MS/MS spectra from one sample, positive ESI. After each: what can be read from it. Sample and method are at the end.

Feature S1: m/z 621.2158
83.011 1
95.011 1
96.019 1
113.021 2 C3H6NaO3+
157.047 1
185.042 2 C6H10NaO5+
201.037 15 C6H10NaO6+
203.052 13 C6H12NaO6+
205.160 1
215.068 1
231.063 1
232.071 39 C11H13NaO4+•
233.078 15 C11H14NaO4+
241.913 1
284.228 1
381.115 1
406.335 1
411.141 25 C21H24NaO7+
441.154 3 C22H26NaO8+
459.162 1
621.215 100 C28H38NaO14+ precursor
Result: C28H38NaO14+; most likely C28H38O14 as [M+Na]+. No structure assigned. Eluted at 4.4 min.
Chance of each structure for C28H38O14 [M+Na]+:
0.49 COc1cc(C(OC2OC(CO)C(O)C(O)C2O)C(CO)Oc2c(OC)cc(C=CCO)cc2OC)cc(OC)c1O
0.10 COc1cc(C(O)C(COC2OC(CO)C(O)C(O)C2O)Oc2c(OC)cc(CC=CO)cc2OC)cc(OC)c1O
0.04 COc1cc(C(O)C(COC2C(O)OC(CO)C(O)C2O)Oc2c(OC)cc(C=CCO)cc2OC)cc(OC)c1O
0.37 not listed

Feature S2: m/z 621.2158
141.150 6
201.037 21 C6H10NaO6+
203.052 18 C6H12NaO6+
232.070 37 C11H13NaO4+•
233.077 25
411.140 36
621.216 100 C28H38NaO14+ precursor
Result: C28H38NaO14+; most likely C28H38O14 as [M+Na]+. No structure assigned. Eluted at 4.4 min.
Chance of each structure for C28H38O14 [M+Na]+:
0.49 COc1cc(C(OC2OC(CO)C(O)C(O)C2O)C(CO)Oc2c(OC)cc(C=CCO)cc2OC)cc(OC)c1O
0.10 COc1cc(C(O)C(COC2OC(CO)C(O)C(O)C2O)Oc2c(OC)cc(CC=CO)cc2OC)cc(OC)c1O
0.04 COc1cc(C(O)C(COC2C(O)OC(CO)C(O)C2O)Oc2c(OC)cc(C=CCO)cc2OC)cc(OC)c1O
0.37 not listed

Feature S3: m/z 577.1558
295.060 15 C17H11O5+
307.060 23 C18H11O5+
325.071 43 C18H13O6+
337.070 35 C19H13O6+
349.071 21 C20H13O6+
353.066 16 C19H13O7+
379.082 23 C21H15O7+
391.081 35
393.098 20 C22H17O7+
395.075 31 C21H15O8+
403.082 17
409.092 43 C22H17O8+
421.091 65
427.102 24 C22H19O9+
439.102 100 C23H19O9+
457.114 27 C23H21O10+
481.112 16 C25H21O10+ (C2H8O4 lost)
497.107 23 C25H21O11+ (C2H8O3 lost)
505.110 19
523.121 28
541.132 31
559.143 31
Result: Composition C27H29O14+; not identified further. Eluted at 4.5 min.
Chance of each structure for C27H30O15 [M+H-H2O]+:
0.20 Vicenin 2, O=c1cc(-c2ccc(O)cc2)oc2c(C3OC(CO)C(O)C(O)C3O)c(O)c(C3OC(CO)C(O)C(O)C3O)c(O)c12
0.06 O=c1c(-c2ccc(O)cc2)coc2c(C3OC(CO)C(O)C(O)C3O)c(O)c(C3OC(CO)C(O)C(O)C3O)c(O)c12
0.74 not listed

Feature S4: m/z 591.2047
113.021 3 C3H6NaO3+
121.029 2 C7H5O2+
127.039 1
141.015 1
147.044 4 C9H7O2+
185.042 3 C6H10NaO5+
201.037 19 C6H10NaO6+
202.060 1
203.052 13 C6H12NaO6+
232.070 25 C11H13NaO4+•
233.078 12 C11H14NaO4+
291.037 1
347.076 3 C17H15O8+
349.080 1
353.065 1
381.131 15 C20H22NaO6+
397.126 1
411.143 2 C21H24NaO7+
413.185 2
474.517 1
545.227 6
591.205 100 C27H36NaO13+ precursor
Result: C27H36NaO13+; most likely C27H36O13 as [M+Na]+. No structure assigned. Eluted at 4.5 min.
Chance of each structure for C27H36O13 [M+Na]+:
0.46 Guaiacylglycerol beta-sinapyl ether 7-O-glucoside, COc1cc(C(OC2OC(CO)C(O)C(O)C2O)C(CO)Oc2c(OC)cc(C=CCO)cc2OC)ccc1O
0.13 COc1cc(C=CCO)ccc1OC(CO)C(OC1OC(CO)C(O)C(O)C1O)c1cc(OC)c(O)c(OC)c1
0.06 Citrusin B, COc1cc(C(O)C(CO)Oc2c(OC)cc(C=CCO)cc2OC)ccc1OC1OC(CO)C(O)C(O)C1O
0.35 not listed

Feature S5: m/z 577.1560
295.060 22 C17H11O5+
307.060 23 C18H11O5+
325.071 48 C18H13O6+
337.071 29 C19H13O6+
349.071 20 C20H13O6+
353.064 9
379.081 19 C21H15O7+
391.080 23
393.097 19
395.075 11
403.081 14
409.091 36 C22H17O8+
421.092 64
427.102 25 C22H19O9+
439.102 100 C23H19O9+
457.112 26 C23H21O10+
463.104 10 C25H19O9+
481.113 16 C25H21O10+ (C2H8O4 lost)
505.112 18
523.124 27 C27H23O11+ (3 H2O lost)
541.134 32 C27H25O12+ (2 H2O lost)
559.144 21 C27H27O13+ (H2O lost)
Result: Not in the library, but it fragments like 5,7-dihydroxy-3-(4-hydroxyphenyl)-6,8-bis[3,4,5-trihydroxy-6-(hydroxymethyl)oxan-2-yl]chromen-4-one (O=c1c(-c2ccc(O)cc2)coc2c(C3OC(CO)C(O)C(O)C3O)c(O)c(C3OC(CO)C(O)C(O)C3O)c(O)c12) offset by -18.0106 = -H2O. That gives C27H29O14+. The link is tentative. Eluted at 4.5 min.

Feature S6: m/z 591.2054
83.011 1
95.011 1
112.014 1
113.021 3 C3H6NaO3+
185.042 3 C6H10NaO5+
201.037 18 C6H10NaO6+
202.060 1
203.052 12 C6H12NaO6+
215.068 1
232.071 22 C11H13NaO4+•
233.079 11 C11H14NaO4+
233.102 1
381.131 13 C20H22NaO6+
397.126 1
411.140 2
429.155 1
591.205 100 C27H36NaO13+ precursor
Result: C27H36NaO13+; most likely C27H36O13 as [M+Na]+. No structure assigned. Eluted at 4.5 min.
Chance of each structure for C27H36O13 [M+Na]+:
0.46 Guaiacylglycerol beta-sinapyl ether 7-O-glucoside, COc1cc(C(OC2OC(CO)C(O)C(O)C2O)C(CO)Oc2c(OC)cc(C=CCO)cc2OC)ccc1O
0.13 COc1cc(C=CCO)ccc1OC(CO)C(OC1OC(CO)C(O)C(O)C1O)c1cc(OC)c(O)c(OC)c1
0.06 Citrusin B, COc1cc(C(O)C(CO)Oc2c(OC)cc(C=CCO)cc2OC)ccc1OC1OC(CO)C(O)C(O)C1O
0.35 not listed

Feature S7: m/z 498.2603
129.139 2
145.029 2 C9H5O2+
150.043 1
152.091 1
177.055 42 C10H9O3+
178.016 1
207.115 2
234.112 69 C13H16NO3+
238.107 1
248.128 5
251.137 2
289.051 2
304.202 3
305.187 5 C17H25N2O3+
322.212 39 C17H28N3O3+
348.192 3
454.212 8
480.249 2
481.233 4
498.261 100 C27H36N3O6+ precursor
Result: C27H35N3O6, [M+H]+: Di-feruloyl-spermidine or an isomer (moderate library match). COc1cc(C=CC(=O)NCCCCNCCCNC(=O)C=Cc2ccc(O)c(OC)c2)ccc1O. Eluted at 4.5 min.

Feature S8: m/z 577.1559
295.060 22 C17H11O5+
307.060 24 C18H11O5+
325.070 49 C18H13O6+
337.070 26 C19H13O6+
349.071 26 C20H13O6+
353.066 10
379.081 19 C21H15O7+
391.081 23
393.097 23
403.080 18
409.092 31 C22H17O8+
421.092 68
427.102 24 C22H19O9+
439.102 100 C23H19O9+
445.091 9 C25H17O8+
457.113 28 C23H21O10+
463.103 8 C25H19O9+
481.112 13 C25H21O10+ (C2H8O4 lost)
505.112 14
523.124 28 C27H23O11+ (3 H2O lost)
541.134 32 C27H25O12+ (2 H2O lost)
559.144 21 C27H27O13+ (H2O lost)
Result: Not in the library, but it fragments like 5,7-dihydroxy-3-(4-hydroxyphenyl)-6,8-bis[3,4,5-trihydroxy-6-(hydroxymethyl)oxan-2-yl]chromen-4-one (O=c1c(-c2ccc(O)cc2)coc2c(C3OC(CO)C(O)C(O)C3O)c(O)c(C3OC(CO)C(O)C(O)C3O)c(O)c12) offset by -18.0106 = -H2O. Ion formula C27H29O14+. Treat the relationship as a lead only. Eluted at 4.5 min.

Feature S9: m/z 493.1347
85.029 3
127.039 2
135.044 2
145.050 2
175.842 2
331.081 16 C17H15O7+
343.081 100 C18H15O7+
355.081 4 C19H15O7+
369.098 5 C20H17O7+
371.077 2
373.092 89 C19H17O8+
383.114 13 C21H19O7+
393.096 2
397.092 61 C21H17O8+ (C2H8O4 lost)
409.091 11 C22H17O8+ (CH8O4 lost)
411.107 7
421.093 12 C23H17O8+ (H8O4 lost)
427.102 26 C22H19O9+ (CH6O3 lost)
439.102 39 C23H19O9+ (3 H2O lost)
457.113 33 C23H21O10+ (2 H2O lost)
475.123 17 C23H23O11+ (H2O lost)
493.135 4 C23H25O12+ precursor
Result: Composition C23H25O12+; not identified further. Likely class: Flavonoids. Eluted at 4.5 min.

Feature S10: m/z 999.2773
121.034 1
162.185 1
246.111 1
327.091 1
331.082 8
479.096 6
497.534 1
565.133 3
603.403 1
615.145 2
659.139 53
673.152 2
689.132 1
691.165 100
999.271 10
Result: No confident match or formula. Eluted at 4.5 min.

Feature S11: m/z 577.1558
295.060 24 C17H11O5+
307.060 23 C18H11O5+
325.071 46 C18H13O6+
333.059 17
337.070 24 C19H13O6+
349.071 22 C20H13O6+
379.081 22 C21H15O7+
391.082 28
393.097 20 C22H17O7+
403.081 14
409.091 38 C22H17O8+
415.256 23
421.091 65
427.102 27 C22H19O9+
439.102 100 C23H19O9+
457.114 28 C23H21O10+
463.104 16 C25H19O9+
481.113 19 C25H21O10+ (C2H8O4 lost)
505.113 20 C27H21O10+ (H8O4 lost)
523.121 27
541.133 38 C27H25O12+ (2 H2O lost)
559.144 19 C27H27O13+ (H2O lost)
Result: Composition C27H29O14+; not identified further. Eluted at 4.5 min.

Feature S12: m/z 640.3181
95.086 6 C7H11+
97.029 4 C5H5O2+
99.081 5 C6H11O+
107.086 6 C8H11+
109.029 9 C6H5O2+
121.101 12 C9H13+
127.039 19 C6H7O3+
145.050 9 C6H9O4+
175.148 8 C13H19+
176.151 4
177.164 100 C13H21+
195.174 20 C13H23O+
213.039 5 C9H9O6+
213.185 20 C13H25O2+
231.050 11 C9H11O7+
249.060 5 C9H13O8+
291.071 5 C11H15O9+
331.081 14 C17H15O7+
332.084 23
357.081 14
375.093 13
393.104 7 C15H21O12+
Result: C28H50NO15+; most likely C28H46O15 as [M+NH4]+. No structure assigned. Eluted at 4.5 min.

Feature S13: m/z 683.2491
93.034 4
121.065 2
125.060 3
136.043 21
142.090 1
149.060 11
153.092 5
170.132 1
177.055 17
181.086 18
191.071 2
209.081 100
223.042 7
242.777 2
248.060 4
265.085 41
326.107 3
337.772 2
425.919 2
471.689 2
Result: Not annotated. Eluted at 4.5 min.

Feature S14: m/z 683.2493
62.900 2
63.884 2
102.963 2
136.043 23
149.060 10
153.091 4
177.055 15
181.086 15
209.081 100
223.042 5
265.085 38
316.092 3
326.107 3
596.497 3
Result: Not annotated. Eluted at 4.5 min.

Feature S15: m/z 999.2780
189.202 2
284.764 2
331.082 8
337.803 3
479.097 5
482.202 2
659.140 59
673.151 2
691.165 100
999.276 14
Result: Not annotated. Eluted at 4.5 min.

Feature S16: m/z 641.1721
95.086 2
105.019 2
107.086 2
109.029 3
121.101 4 C9H13+
122.105 2
127.039 7 C6H7O3+
128.042 2
129.055 4 C6H9O3+
145.050 3
177.164 25 C13H21+
178.167 22
195.174 5 C13H23O+
196.178 5
213.185 5 C13H25O2+
214.188 4
231.050 3
333.060 100 C16H13O8+
357.082 3
358.084 3
375.093 4 C15H19O11+
376.095 5
Result: C28H33O17+; most likely C28H32O17 as [M+H]+. No structure assigned. Eluted at 4.6 min.

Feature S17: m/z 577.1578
295.060 17 C17H11O5+
307.060 28 C18H11O5+
325.071 31 C18H13O6+
337.071 45 C19H13O6+
355.082 21 C19H15O7+
365.065 13 C20H13O7+
377.066 14
379.080 27
391.082 32
403.081 23
409.092 100 C22H17O8+
421.090 27
427.103 29 C22H19O9+
439.102 52 C23H19O9+
457.112 35
463.101 22
481.114 55 C25H21O10+ (C2H8O4 lost)
505.113 24 C27H21O10+ (H8O4 lost)
511.124 20 C26H23O11+ (CH6O3 lost)
523.123 28 C27H23O11+ (3 H2O lost)
541.133 37 C27H25O12+ (2 H2O lost)
559.144 20 C27H27O13+ (H2O lost)
Result: Composition C27H29O14+; not identified further. Eluted at 4.6 min.

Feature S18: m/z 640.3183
81.070 3
85.029 6 C4H5O2+
95.086 7 C7H11+
97.029 4 C5H5O2+
99.081 5 C6H11O+
105.019 6 C3H5O4+
107.086 7 C8H11+
109.029 10 C6H5O2+
121.101 14 C9H13+
127.039 22 C6H7O3+
135.117 3
145.050 7 C6H9O4+
177.164 100 C13H21+
195.174 17 C13H23O+
213.040 4
213.185 11 C13H25O2+
231.050 9 C9H11O7+
249.060 4
331.081 5 C17H15O7+
332.084 7
357.081 9
375.092 11
Result: C28H50NO15+; most likely C28H46O15 as [M+NH4]+. No structure assigned. Eluted at 4.6 min.

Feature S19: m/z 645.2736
64.003 1
81.030 1
289.052 3
337.081 3
439.231 4 C21H36NaO8+
448.079 1
451.105 32 C15H24NaO14+
483.220 28 C22H36NaO10+
645.272 100 C28H46NaO15+ precursor
Result: C28H46NaO15+; most likely C28H46O15 as [M+Na]+. No structure assigned. This ion alone may not settle the call. Eluted at 4.6 min.

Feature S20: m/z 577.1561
295.061 13 C17H11O5+
307.060 31 C18H11O5+
325.070 34
337.071 36 C19H13O6+
365.065 24 C20H13O7+
379.081 26 C21H15O7+
391.081 30
395.078 12 C21H15O8+
403.083 18
409.092 100 C22H17O8+
421.091 41
427.102 29 C22H19O9+
439.103 55 C23H19O9+
457.113 34 C23H21O10+
463.103 28 C25H19O9+
481.113 62 C25H21O10+ (C2H8O4 lost)
493.112 26
505.113 24 C27H21O10+ (H8O4 lost)
511.126 25 C26H23O11+ (CH6O3 lost)
523.128 28
541.135 43 C27H25O12+ (2 H2O lost)
559.147 19 C27H27O13+ (H2O lost)
Result: Composition C27H29O14+; not identified further. Eluted at 4.6 min.

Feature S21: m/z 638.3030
93.070 1
95.086 3
97.029 2
105.018 1
105.070 6 C8H9+
107.086 2
109.029 5 C6H5O2+
119.086 13 C9H11+
127.039 8 C6H7O3+
133.101 14 C10H13+
135.117 5 C10H15+
137.096 1
145.050 3
175.148 100 C13H19+
193.158 9 C13H21O+
213.040 2
231.050 2
249.060 2
357.082 4
375.091 5
Result: C28H48NO15+; most likely C28H44O15 as [M+NH4]+. No structure assigned. Eluted at 4.6 min.

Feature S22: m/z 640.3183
85.029 7 C4H5O2+
95.086 8 C7H11+
97.029 5 C5H5O2+
99.081 4 C6H11O+
105.018 6 C3H5O4+
107.086 7 C8H11+
109.029 12 C6H5O2+
121.101 17 C9H13+
127.039 26 C6H7O3+
135.117 4
145.049 10 C6H9O4+
177.164 100 C13H21+
195.174 13 C13H23O+
213.040 4 C9H9O6+
213.185 10 C13H25O2+
231.050 10 C9H11O7+
249.061 4 C9H13O8+
331.080 5
332.084 7 C9H18NO12+
357.081 13
375.092 16
393.102 5
Result: C28H50NO15+; most likely C28H46O15 as [M+NH4]+. No structure assigned. Eluted at 4.6 min.

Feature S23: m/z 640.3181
81.071 5 C6H9+
85.029 8 C4H5O2+
95.086 10 C7H11+
97.029 4 C5H5O2+
99.081 4
105.019 13 C3H5O4+
107.086 8 C8H11+
109.029 18 C6H5O2+
121.101 16 C9H13+
127.039 20 C6H7O3+
135.117 4
145.049 7 C6H9O4+
177.164 100 C13H21+
195.175 9 C13H23O+
213.185 4
231.050 13 C9H11O7+
249.060 5 C9H13O8+
331.083 11 C17H15O7+
332.083 15 C9H18NO12+
339.071 3
357.080 9
375.092 10
Result: C28H50NO15+; most likely C28H46O15 as [M+NH4]+. No structure assigned. Likely class: Prenol lipids. Eluted at 4.6 min.

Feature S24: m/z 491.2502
70.066 43 C4H8N+
72.081 10 C4H10N+
120.081 2
126.055 2
169.133 28 C9H17N2O+
180.102 15 C10H14NO2+
185.092 10 C8H13N2O3+
197.129 24 C10H17N2O2+
213.087 68 C9H13N2O4+
235.108 4 C12H15N2O3+
260.092 2
277.119 3
295.129 27 C14H19N2O5+
312.155 17 C14H22N3O5+
360.156 3
374.169 3
392.181 100 C19H26N3O6+ (C5H9NO lost)
413.088 1
431.229 1
473.240 1
491.250 66 C24H35N4O7+ precursor
Result: C24H35N4O7+; most likely C24H34N4O7 as [M+H]+. No structure assigned. Eluted at 4.6 min.
Chance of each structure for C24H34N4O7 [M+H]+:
0.21 COC(=O)C(Cc1ccccc1)NC(=O)C(CC(=O)O)NC(=O)C1CCCN1C(=O)C(N)C(C)C (in silico)
0.79 not listed

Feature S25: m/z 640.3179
81.071 4
85.029 6 C4H5O2+
95.086 12 C7H11+
97.029 4 C5H5O2+
105.019 4 C3H5O4+
107.086 8 C8H11+
109.029 22 C6H5O2+
121.101 17 C9H13+
127.039 23 C6H7O3+
135.117 5 C10H15+
145.049 10 C6H9O4+
177.164 100 C13H21+
195.175 4
213.040 5 C9H9O6+
231.050 13 C9H11O7+
249.060 4 C9H13O8+
331.081 39 C17H15O7+
332.084 48
339.071 4
357.080 16
375.092 18
393.102 7
Result: C28H50NO15+; most likely C28H46O15 as [M+NH4]+. No structure assigned. Eluted at 4.7 min.

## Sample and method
Sample origin: Goeppertia ornata
MS platform: Orbitrap Fusion
Sample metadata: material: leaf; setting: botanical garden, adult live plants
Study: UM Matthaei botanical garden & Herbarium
